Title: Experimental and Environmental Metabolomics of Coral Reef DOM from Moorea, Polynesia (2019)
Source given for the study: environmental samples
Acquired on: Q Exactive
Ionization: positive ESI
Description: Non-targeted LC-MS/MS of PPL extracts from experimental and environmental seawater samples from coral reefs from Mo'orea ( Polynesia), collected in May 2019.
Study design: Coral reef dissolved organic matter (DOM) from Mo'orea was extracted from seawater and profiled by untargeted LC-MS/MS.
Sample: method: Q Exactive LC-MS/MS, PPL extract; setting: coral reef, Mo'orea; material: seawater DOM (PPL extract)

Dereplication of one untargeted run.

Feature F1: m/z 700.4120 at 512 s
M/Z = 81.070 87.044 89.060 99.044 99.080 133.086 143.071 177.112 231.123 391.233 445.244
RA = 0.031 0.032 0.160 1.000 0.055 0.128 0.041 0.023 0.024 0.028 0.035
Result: Ion C32H62NO15+, likely [M+NH4]+ of C32H58O15; structure open. Likely class: Carboxylic acids and derivatives. Estimated probability 0.99.
Peak assignments: 143.071: C7H11O3+; 133.086: C6H13O3+; 99.080: C6H11O+; 99.044: C5H7O2+; 89.060: C4H9O2+

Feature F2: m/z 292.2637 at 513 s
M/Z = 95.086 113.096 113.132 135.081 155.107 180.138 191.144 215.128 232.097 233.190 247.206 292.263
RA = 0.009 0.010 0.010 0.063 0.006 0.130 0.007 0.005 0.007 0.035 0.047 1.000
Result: Ion C19H34NO+, likely [M+H]+ of C19H33NO; structure open. Likely class: Benzene and substituted derivatives. Estimated probability 0.97.
Peak assignments: 292.263: C19H34NO+ (precursor); 247.206: C17H27O+; 233.190: C16H25O+; 191.144: C13H19O+; 180.138: C11H18NO+; 135.081: C9H11O+; 113.132: C8H17+; 113.096: C7H13O+; 95.086: C7H11+

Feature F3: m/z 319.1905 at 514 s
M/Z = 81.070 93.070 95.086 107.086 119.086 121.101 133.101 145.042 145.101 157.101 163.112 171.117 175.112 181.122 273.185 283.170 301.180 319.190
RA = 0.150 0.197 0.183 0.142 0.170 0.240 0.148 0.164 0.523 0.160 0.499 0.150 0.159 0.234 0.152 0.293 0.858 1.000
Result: The ion is C19H27O4+. Estimated probability 1.00.
Peak assignments: 319.190: C19H27O4+ (precursor); 301.180: C19H25O3+; 283.170: C19H23O2+; 273.185: C18H25O2+; 181.122: C11H17O2+; 175.112: C12H15O+; 171.117: C13H15+; 163.112: C11H15O+; 157.101: C12H13+; 145.101: C11H13+; 133.101: C10H13+; 121.101: C9H13+; 119.086: C9H11+; 107.086: C8H11+; 95.086: C7H11+; 93.070: C7H9+; 81.070: C6H9+

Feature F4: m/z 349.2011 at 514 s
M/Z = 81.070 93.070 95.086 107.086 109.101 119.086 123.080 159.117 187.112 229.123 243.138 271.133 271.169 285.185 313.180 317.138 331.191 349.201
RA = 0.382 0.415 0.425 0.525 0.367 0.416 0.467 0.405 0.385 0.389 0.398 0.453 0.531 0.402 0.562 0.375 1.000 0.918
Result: The ion is C20H29O5+. Estimated probability 1.00.
Peak assignments: 349.201: C20H29O5+ (precursor); 331.191: C20H27O4+; 313.180: C20H25O3+; 285.185: C19H25O2+; 271.169: C18H23O2+; 271.133: C17H19O3+; 243.138: C16H19O2+; 229.123: C15H17O2+; 187.112: C13H15O+; 159.117: C12H15+; 123.080: C8H11O+; 119.086: C9H11+; 109.101: C8H13+; 107.086: C8H11+; 95.086: C7H11+; 93.070: C7H9+; 81.070: C6H9+

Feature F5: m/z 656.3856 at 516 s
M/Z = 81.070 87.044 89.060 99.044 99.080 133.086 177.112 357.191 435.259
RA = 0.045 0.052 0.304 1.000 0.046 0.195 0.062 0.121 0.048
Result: Ion C30H58NO14+, likely [M+NH4]+ of C30H54O14; structure open. Estimated probability 0.98.
Peak assignments: 435.259: C21H39O9+; 357.191: C18H29O7+; 177.112: C8H17O4+; 133.086: C6H13O3+; 99.080: C6H11O+; 99.044: C5H7O2+; 89.060: C4H9O2+; 87.044: C4H7O2+; 81.070: C6H9+

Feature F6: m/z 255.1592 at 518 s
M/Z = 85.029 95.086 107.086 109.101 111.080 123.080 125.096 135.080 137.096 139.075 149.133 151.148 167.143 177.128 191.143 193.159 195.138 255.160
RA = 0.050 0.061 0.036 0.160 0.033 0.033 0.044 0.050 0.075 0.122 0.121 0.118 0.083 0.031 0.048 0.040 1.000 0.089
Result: The ion is C14H23O4+. Estimated probability 0.99.
Peak assignments: 255.160: C14H23O4+ (precursor); 195.138: C12H19O2+; 191.143: C13H19O+; 167.143: C11H19O+; 151.148: C11H19+; 149.133: C11H17+; 139.075: C8H11O2+; 137.096: C9H13O+; 135.080: C9H11O+; 125.096: C8H13O+; 109.101: C8H13+; 95.086: C7H11+; 85.029: C4H5O2+

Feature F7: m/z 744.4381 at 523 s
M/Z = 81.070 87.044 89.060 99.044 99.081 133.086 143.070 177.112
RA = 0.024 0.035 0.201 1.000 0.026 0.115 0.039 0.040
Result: Ion C34H66NO16+, likely [M+NH4]+ of C34H62O16; structure open. Estimated probability 0.99.
Peak assignments: 177.112: C8H17O4+; 133.086: C6H13O3+; 99.044: C5H7O2+; 89.060: C4H9O2+

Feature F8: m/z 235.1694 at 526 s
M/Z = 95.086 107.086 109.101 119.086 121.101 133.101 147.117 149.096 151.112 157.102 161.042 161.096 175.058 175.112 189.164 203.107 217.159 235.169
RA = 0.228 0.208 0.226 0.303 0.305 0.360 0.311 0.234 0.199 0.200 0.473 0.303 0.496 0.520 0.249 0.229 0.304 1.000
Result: The ion is C15H23O2+. Estimated probability 1.00.
Peak assignments: 235.169: C15H23O2+ (precursor); 217.159: C15H21O+; 189.164: C14H21+; 175.112: C12H15O+; 161.096: C11H13O+; 157.102: C12H13+; 151.112: C10H15O+; 149.096: C10H13O+; 147.117: C11H15+; 133.101: C10H13+; 121.101: C9H13+; 119.086: C9H11+; 109.101: C8H13+; 107.086: C8H11+; 95.086: C7H11+

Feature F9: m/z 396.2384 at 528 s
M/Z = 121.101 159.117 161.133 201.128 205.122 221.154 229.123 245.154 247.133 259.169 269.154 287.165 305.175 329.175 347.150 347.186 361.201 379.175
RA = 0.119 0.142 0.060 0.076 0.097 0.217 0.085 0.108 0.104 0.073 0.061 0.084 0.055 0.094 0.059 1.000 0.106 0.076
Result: Ion C21H34NO6+, likely [M+NH4]+ of C21H30O6; structure open. Estimated probability 0.99.
Peak assignments: 361.201: C21H29O5+; 347.186: C20H27O5+; 329.175: C20H25O4+; 305.175: C18H25O4+; 287.165: C18H23O3+; 269.154: C18H21O2+; 259.169: C17H23O2+; 247.133: C15H19O3+; 245.154: C16H21O2+; 221.154: C14H21O2+; 205.122: C13H17O2+; 201.128: C14H17O+; 161.133: C12H17+; 159.117: C12H15+; 121.101: C9H13+

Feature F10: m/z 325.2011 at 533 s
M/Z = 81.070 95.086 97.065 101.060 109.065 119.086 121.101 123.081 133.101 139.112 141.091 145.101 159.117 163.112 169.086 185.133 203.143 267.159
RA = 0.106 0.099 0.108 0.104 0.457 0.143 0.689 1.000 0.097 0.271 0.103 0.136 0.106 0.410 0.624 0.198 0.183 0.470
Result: The ion is C18H29O5+. Estimated probability 0.99.
Peak assignments: 267.159: C15H23O4+; 203.143: C14H19O+; 169.086: C9H13O3+; 163.112: C11H15O+; 159.117: C12H15+; 145.101: C11H13+; 141.091: C8H13O2+; 139.112: C9H15O+; 133.101: C10H13+; 123.081: C8H11O+; 121.101: C9H13+; 119.086: C9H11+; 109.065: C7H9O+; 101.060: C5H9O2+; 97.065: C6H9O+; 95.086: C7H11+; 81.070: C6H9+

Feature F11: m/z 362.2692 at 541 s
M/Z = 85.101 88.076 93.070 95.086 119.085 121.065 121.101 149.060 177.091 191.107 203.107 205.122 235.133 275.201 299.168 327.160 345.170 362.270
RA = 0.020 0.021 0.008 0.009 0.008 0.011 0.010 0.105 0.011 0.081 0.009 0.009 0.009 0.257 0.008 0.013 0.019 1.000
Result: The ion is C22H36NO3+. Estimated probability 0.99.
Peak assignments: 362.270: C22H36NO3+ (precursor); 275.201: C18H27O2+; 191.107: C12H15O2+; 177.091: C11H13O2+; 149.060: C9H9O2+; 121.065: C8H9O+; 88.076: C4H10NO+; 85.101: C6H13+

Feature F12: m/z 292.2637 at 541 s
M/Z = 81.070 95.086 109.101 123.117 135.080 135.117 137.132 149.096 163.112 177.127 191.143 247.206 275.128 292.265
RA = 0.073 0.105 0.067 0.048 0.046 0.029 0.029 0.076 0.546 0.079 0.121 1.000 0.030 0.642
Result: The ion is C19H34NO+. Likely class: Benzene and substituted derivatives. Estimated probability 1.00.
Peak assignments: 292.265: C19H34NO+ (precursor); 247.206: C17H27O+; 191.143: C13H19O+; 177.127: C12H17O+; 163.112: C11H15O+; 149.096: C10H13O+; 135.080: C9H11O+; 123.117: C9H15+; 109.101: C8H13+; 95.086: C7H11+; 81.070: C6H9+
